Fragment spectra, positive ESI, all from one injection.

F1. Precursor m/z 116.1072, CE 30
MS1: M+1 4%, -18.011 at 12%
(70.0653,8) C4H8N+
(72.0809,100) C4H10N+
(74.0965,6) C4H12N+
(98.0965,9) C6H12N+
(116.1069,7) C6H14NO+ precursor
Call: Composition C6H14NO+; not identified further. tR 9.0 min.

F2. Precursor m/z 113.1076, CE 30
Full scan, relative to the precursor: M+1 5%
(56.0499,6) C3H6N+
(58.0655,12) C3H8N+
(70.0653,100) C4H8N+
(72.0809,5) C4H10N+
(96.0810,76) C6H10N+
(113.1076,51) C6H13N2+ precursor
Call: Composition C6H13N2+; not identified further. tR 9.0 min.

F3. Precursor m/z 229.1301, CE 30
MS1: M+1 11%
(70.0653,36) C4H8N+
(114.0665,100) C4H8N3O+
(116.0709,34) C5H10NO2+
(166.0980,5) C8H12N3O+
(229.1302,58) C9H17N4O3+ precursor
Call: Neutral formula C9H16N4O3 ([M+H]+); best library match N(delta)-(5-Methyl-4-oxo-2-imidazolin-2-yl)ornithine, SMILES CC1N=C(NCCCC(N)C(=O)O)NC1=O. Alternative with the same formula: Cc1[nH]c(NCCCC(N)C(=O)O)nc1O. (Organic acids and derivatives / Carboxylic acids and derivatives). tR 9.1 min.

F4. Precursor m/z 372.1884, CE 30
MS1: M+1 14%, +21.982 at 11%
(70.0654,36) C4H8N+
(154.0979,19) C7H12N3O+
(155.0819,15) C7H11N2O2+
(172.1085,12) C7H14N3O2+
(173.0926,100) C7H13N2O3+
(182.0930,23) C8H12N3O2+
(200.1035,10) C8H14N3O3+
(354.1779,10) C15H24N5O5+
Call: C15H26N5O6+; most likely C15H25N5O6 as [M+H]+. No structure assigned. Likely class: Polypeptides. tR 9.1 min.
Candidates for C15H25N5O6 [M+H]+, with the chance of each: 0.19 CC(NC(=O)C(N)CCC(N)=O)C(=O)N1CCCC1C(=O)NCC(=O)O (in silico); 0.81 something else

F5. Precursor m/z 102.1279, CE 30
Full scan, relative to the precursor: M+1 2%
(58.0655,8) C3H8N+
(60.0811,7) C3H10N+
(72.0810,2) C4H10N+
(74.0966,18) C4H12N+
(102.1280,100) C6H16N+ precursor
Call: Composition C6H16N+; not identified further. Likely class: Organonitrogen compounds. tR 9.1 min.

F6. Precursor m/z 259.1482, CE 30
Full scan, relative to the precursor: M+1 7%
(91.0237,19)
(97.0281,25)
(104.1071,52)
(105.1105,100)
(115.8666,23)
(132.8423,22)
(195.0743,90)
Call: Unassigned. tR 9.1 min.

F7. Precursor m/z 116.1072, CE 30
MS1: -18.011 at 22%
(70.0654,4) C4H8N+
(72.0809,100) C4H10N+
(74.0965,10) C4H12N+
(98.0967,7) C6H12N+
(116.1072,8) C6H14NO+ precursor
Call: Composition C6H14NO+; not identified further. tR 9.1 min.

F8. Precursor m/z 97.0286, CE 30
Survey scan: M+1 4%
(53.0026,2) C3HO+
(69.0337,7) C4H5O+
(97.0286,100) C5H5O2+ precursor
Call: Composition C5H5O2+; not identified further. tR 9.1 min.

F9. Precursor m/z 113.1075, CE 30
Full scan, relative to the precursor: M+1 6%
(56.0499,5) C3H6N+
(58.0654,10) C3H8N+
(70.0653,100) C4H8N+
(72.0809,6) C4H10N+
(79.0543,4)
(96.0810,79) C6H10N+
(113.1076,49) C6H13N2+ precursor
Call: Composition C6H13N2+; not identified further. tR 9.1 min.

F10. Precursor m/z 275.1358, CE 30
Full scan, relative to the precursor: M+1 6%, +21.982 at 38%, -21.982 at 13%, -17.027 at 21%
(83.0605,21) C4H7N2+
(84.0444,15) C4H6NO+
(89.0714,6) C3H9N2O+
(90.0551,64) C3H8NO2+
(101.0711,13) C4H9N2O+
(124.0396,5) C6H6NO2+
(140.0818,22) C6H10N3O+
(141.0664,48) C6H9N2O2+
(145.0614,4) C5H9N2O3+
(147.0770,26) C5H11N2O3+
(152.0342,4) C7H6NO3+
(158.0925,15) C6H12N3O2+
(168.0770,21) C7H10N3O2+
(169.0612,73) C7H9N2O3+
(170.0441,24) C5H6N4O3+•
(186.0878,100) C7H12N3O3+
(187.0721,30) C7H11N2O4+
(204.0991,31) C7H14N3O4+
(212.1035,29) C9H14N3O3+
(230.1138,14) C9H16N3O4+
(240.0983,16) C10H14N3O4+
(257.1252,82) C10H17N4O4+
(258.1100,37)
(275.1365,7) C10H19N4O5+ precursor
Call: C10H19N4O5+; most likely C10H18N4O5 as [M+H]+. No structure assigned. tR 9.1 min.
Candidates for C10H18N4O5 [M+H]+, with the chance of each: 0.12 Gln-Gly-Ala, CC(NC(=O)CNC(=O)C(N)CCC(N)=O)C(=O)O; 0.05 Ala-Asn-Ala, CC(N)C(=O)NC(CC(N)=O)C(=O)NC(C)C(=O)O; 0.83 something else

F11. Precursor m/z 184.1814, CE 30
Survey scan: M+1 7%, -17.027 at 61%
(72.0809,69) C4H10N+
(96.0812,8) C6H10N+
(113.1075,100) C6H13N2+
(139.1239,8) C8H15N2+
(184.1823,9) C10H22N3+ precursor
Call: Composition C10H22N3+; not identified further. tR 9.1 min.

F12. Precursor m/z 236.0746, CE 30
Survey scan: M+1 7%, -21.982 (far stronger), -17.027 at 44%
(95.0490,6) C6H7O+
(141.0006,9) C6H5O2S+ (piece *S(=O)(=O)c1ccccc1)
(207.8040,4)
(219.0251,7)
(219.0480,100) C12H11O2S+
(223.1304,5)
(223.8648,5)
Call: Best structure, with high confidence: Diphenylsulfone, O=S(=O)(c1ccccc1)c1ccccc1 (C12H10O2S, [M+NH4]+). Likely class: Benzene and substituted derivatives. tR 9.1 min.
Candidates for C12H10O2S [M+NH4]+, with the chance of each: 0.94 Diphenylsulfone, O=S(=O)(c1ccccc1)c1ccccc1; 0.06 something else

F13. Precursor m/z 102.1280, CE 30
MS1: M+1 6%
(58.0655,8) C3H8N+
(60.0811,6) C3H10N+
(72.0809,3) C4H10N+
(74.0966,17) C4H12N+
(102.1280,100) C6H16N+ precursor
Call: Composition C6H16N+; not identified further. Likely class: Organonitrogen compounds. tR 9.1 min.

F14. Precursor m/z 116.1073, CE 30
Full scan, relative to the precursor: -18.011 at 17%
(70.0653,8) C4H8N+
(72.0810,100) C4H10N+
(74.0965,8) C4H12N+
(98.0965,10) C6H12N+
(116.1071,7) C6H14NO+ precursor
Call: Composition C6H14NO+; not identified further. tR 9.2 min.

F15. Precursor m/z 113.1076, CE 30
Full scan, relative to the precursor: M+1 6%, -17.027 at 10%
(58.0655,12) C3H8N+
(70.0653,100) C4H8N+
(72.0809,5) C4H10N+
(79.0545,5)
(96.0810,76) C6H10N+
(113.1076,47) C6H13N2+ precursor
Call: Composition C6H13N2+; not identified further. tR 9.2 min.

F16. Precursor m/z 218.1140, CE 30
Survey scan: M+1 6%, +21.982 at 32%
(84.0446,8) C4H6NO+
(89.0711,18) C3H9N2O+
(101.0712,4) C4H9N2O+
(130.0502,58) C5H8NO3+ (piece *C(CCC(N)=O)C(=O)O)
(147.0768,100) C5H11N2O3+
(166.0504,4)
(183.0770,8) C8H11N2O3+
(184.0608,21)
(201.0873,23) C8H13N2O4+
(218.1142,21) C8H16N3O4+ precursor
Call: Alanyl-l-glutamine, C8H15N3O4, [M+H]+, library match (level 2). SMILES CC(N)C(=O)NC(CCC(N)=O)C(=O)O. Compound class: Carboxylic acids and derivatives. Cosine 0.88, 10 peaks. tR 9.2 min.

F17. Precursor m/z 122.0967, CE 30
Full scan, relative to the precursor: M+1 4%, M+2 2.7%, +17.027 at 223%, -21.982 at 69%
(79.0542,1) C6H7+
(81.0698,1) C6H9+
(107.0732,1) C7H9N+•
(122.0967,100) C8H12N+ precursor
Call: Composition C8H12N+; not identified further. tR 9.2 min.

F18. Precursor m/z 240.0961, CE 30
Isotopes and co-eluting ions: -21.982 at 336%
(123.0525,3) C4H8N2NaO+
(146.9156,1)
(151.0480,6) C5H8N2NaO2+
(152.0317,6) C5H7NNaO3+
(169.0589,22) C5H10N2NaO3+
(180.0276,5) C6H7NNaO4+
(206.0431,6)
(223.0683,2)
(240.0961,100) C8H15N3NaO4+ precursor
Call: Composition C8H15N3NaO4+; not identified further. Likely class: Carboxylic acids and derivatives. tR 9.2 min.

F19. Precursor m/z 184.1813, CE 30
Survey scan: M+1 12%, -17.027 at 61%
(72.0810,60) C4H10N+
(96.0809,7) C6H10N+
(113.1076,100) C6H13N2+
(139.1232,5) C8H15N2+
(184.1826,9) C10H22N3+ precursor
Call: Composition C10H22N3+; not identified further. tR 9.2 min.

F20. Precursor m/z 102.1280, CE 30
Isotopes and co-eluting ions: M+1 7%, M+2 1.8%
(58.0655,6) C3H8N+
(60.0811,6) C3H10N+
(72.0811,2) C4H10N+
(74.0966,16) C4H12N+
(102.1280,100) C6H16N+ precursor
Call: C6H16N+; most likely C6H15N as [M+H]+. No structure assigned. Likely class: Organonitrogen compounds. tR 9.2 min.
Candidates for C6H15N [M+H]+, with the chance of each: 0.39 Dipropylamine, CCCNCCC; 0.07 Triethylamine, CCN(CC)CC; 0.54 something else

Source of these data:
Acquired on: Thermo Q Exactive Plus Orbitrap
Run type: pooled QC
Method: HILIC, positive mode
This injection: material: Jejunum
Study: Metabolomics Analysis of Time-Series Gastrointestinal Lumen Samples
